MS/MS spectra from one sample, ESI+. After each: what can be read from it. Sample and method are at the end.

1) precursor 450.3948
450.3984	6	precursor
418.3685	3
325.2719	17
186.1491	100	C10H20NO2+
154.1229	65	C9H16NO+
137.0964	4	C9H13O+
119.0857	3
109.1014	11	C8H13+
95.0857	3
Annotation: C28H52NO3+; most likely C28H51NO3 as [M+H]+. No structure assigned. Class: Fatty Acyls. Confidence 0.99. Observed at 12.1 min.
Chance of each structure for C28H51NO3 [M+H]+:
0.15 CCCCCCCCC=CCCCCCCCC(=O)NCC1(CC(=O)OC)CCCCC1 (in silico)
0.85 other

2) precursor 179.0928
179.0932	22	precursor
162.1032	5
161.0826	6	C8H9N4+ (H2O lost)
138.1026	7
138.0664	5	C6H8N3O+ (C2H3N lost)
137.0823	100	C6H9N4+ (C2H2O lost)
136.0870	6	C7H10N3+ (HNCO lost)
124.0873	3
122.0715	3
121.0761	3
120.0557	6	C6H6N3+ (C2H5NO lost)
111.0918	3
110.0714	5	C5H8N3+ (C3H3NO lost)
97.0762	6	C5H9N2+ (C3H2N2O lost)
97.0397	4
96.0556	4	C4H6N3+ (C4H5NO lost)
95.0605	22	C5H7N2+ (C3H4N2O lost)
81.0449	9	C4H5N2+ (C4H6N2O lost)
Annotation: Composition C8H11N4O+; not identified further. Confidence 0.96. Observed at 12.1 min.

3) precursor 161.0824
161.0825	100	precursor
138.0663	14
134.0715	13	C7H8N3+ (HCN lost)
121.0636	87	C6H7N3+•
120.0558	73	C6H6N3+ (C2H3N lost)
119.0607	4	C7H7N2+ (CH2N2 lost)
111.0555	2
108.0559	2
107.0606	3
96.0445	4
95.0604	3
93.0449	20	C5H5N2+ (C3H4N2 lost)
79.0294	16	C4H3N2+ (C4H6N2 lost)
Annotation: Composition C8H9N4+; not identified further. Confidence 1.00. Observed at 12.2 min.

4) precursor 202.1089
202.1088	44	precursor
179.0930	19
175.0977	5	C9H11N4+ (HCN lost)
162.0901	4
161.0824	100	C8H9N4+ (C2H3N lost)
136.0870	4
134.0714	7	C7H8N3+ (C3H4N2 lost)
121.0636	7
120.0558	22	C6H6N3+ (C4H6N2 lost)
119.0606	3
95.0605	2
93.0449	9	C5H5N2+
79.0294	10	C4H3N2+
Annotation: Composition C10H12N5+; not identified further. Confidence 0.99. Observed at 12.2 min.

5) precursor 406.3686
406.3710	11	precursor
374.3419	11	C25H44NO+ (CH4O lost)
256.2639	9	C16H34NO+
168.1385	46	C10H18NO+
151.1119	42	C10H15O+
138.1280	4	C9H16N+
136.1123	100	C9H14N+
125.0964	4	C8H13O+
123.0806	2
119.0857	80	C9H11+
117.0700	2
110.0967	4	C7H12N+
109.0650	4
108.0811	2
95.0857	4	C7H11+
95.0492	2
93.0700	39	C7H9+
91.0543	20	C7H7+
Annotation: Composition C26H48NO2+; not identified further. Confidence 0.98. Observed at 12.2 min.

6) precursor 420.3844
284.2946	3
156.1385	58	C9H18NO+
154.1227	4
139.1119	34	C9H15O+
138.1279	100	C9H16N+
124.1124	9	C8H14N+
121.1012	4
107.0857	4	C8H11+
95.0857	5	C7H11+
93.0700	5	C7H9+
83.0857	2
83.0493	2
81.0701	2
79.0546	3
Annotation: Composition C27H50NO2+; not identified further. Confidence 0.97. Observed at 12.2 min.

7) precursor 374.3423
374.3412	4	precursor
256.2640	11	C16H34NO+
136.1123	38	C9H14N+
119.0857	100	C9H11+
110.0965	3
93.0699	9	C7H9+
91.0544	8	C7H7+
Annotation: C25H44NO+; most likely C25H43NO as [M+H]+. No structure assigned. Confidence 0.80. Observed at 12.2 min.

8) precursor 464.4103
432.3861	9
400.3561	6
282.2798	11	C18H36NO+
200.1645	6	C11H22NO2+
168.1384	43	C10H18NO+
151.1118	33	C10H15O+
136.1122	95	C9H14N+
133.1015	6	C10H13+
125.0961	13	C8H13O+
121.1013	5	C9H13+
119.0856	100	C9H11+
110.0966	8	C7H12N+
109.1014	4
107.0856	4	C8H11+
95.0857	5	C7H11+
93.0700	34	C7H9+
91.0543	20	C7H7+
81.0701	13	C6H9+
Annotation: Composition C29H54NO3+; not identified further. Confidence 0.99. Observed at 12.3 min.

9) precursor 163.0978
163.0980	89	precursor
140.0820	12
136.0871	45	C7H10N3+ (HCN lost)
123.0792	31	C6H9N3+•
122.0714	100	C6H8N3+ (C2H3N lost)
121.0762	3
98.0714	2
97.0761	18	C5H9N2+ (C3H2N2 lost)
95.0605	9	C5H7N2+ (C3H4N2 lost)
82.0528	30
81.0450	30	C4H5N2+ (C4H6N2 lost)
Annotation: Composition C8H11N4+; not identified further. Confidence 1.00. Observed at 12.3 min.

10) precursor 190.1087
190.1088	16	precursor
173.0822	7	C9H9N4+ (NH3 lost)
167.0066	2
163.0981	3
150.0900	3
149.0822	100	C7H9N4+ (C2H3N lost)
148.9964	2
148.0869	5	C8H10N3+ (CH2N2 lost)
132.0559	3
124.0871	10	C6H10N3+ (C3H2N2 lost)
122.0715	4	C6H8N3+ (C3H4N2 lost)
108.0637	3
108.0556	8	C5H6N3+ (C4H6N2 lost)
107.0604	5	C6H7N2+ (C3H5N3 lost)
85.0399	8
81.0451	2
80.0497	10	C5H6N+
Annotation: Composition C9H12N5+; not identified further. Confidence 0.99. Observed at 12.4 min.

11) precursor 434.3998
284.2950	69	C18H38NO+
172.1698	5	C10H22NO+
170.1543	8	C10H20NO+
168.1383	29	C10H18NO+
153.1277	9	C10H17O+
152.1436	10	C10H18N+
151.1119	67	C10H15O+
150.1278	11	C10H16N+
142.1231	6	C8H16NO+
138.1279	9	C9H16N+
133.1013	78	C10H13+
121.1019	7	C9H13+
119.0857	5	C9H11+
110.0963	12	C7H12N+
95.0859	5	C7H11+
93.0700	100	C7H9+
91.0545	9	C7H7+
81.0701	5	C6H9+
Annotation: Tentative composition C28H52NO2+. Confidence 0.84. Observed at 12.4 min.

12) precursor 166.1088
166.1091	28	precursor
149.0822	16	C7H9N4+ (NH3 lost)
148.0870	2
125.0823	100	C5H9N4+ (C2H3N lost)
124.0871	31	C6H10N3+ (CH2N2 lost)
123.0744	3
107.0606	3
Annotation: Composition C7H12N5+; not identified further. Confidence 1.00. Observed at 12.5 min.

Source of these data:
Source given for the study: environmental samples
Mass spectrometer: Q Exactive
Study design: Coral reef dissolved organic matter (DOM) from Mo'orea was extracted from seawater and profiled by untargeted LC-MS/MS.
Setting: coral reef, Mo'orea
Method: Q Exactive LC-MS/MS, PPL extract
Material: seawater DOM (PPL extract)
Study: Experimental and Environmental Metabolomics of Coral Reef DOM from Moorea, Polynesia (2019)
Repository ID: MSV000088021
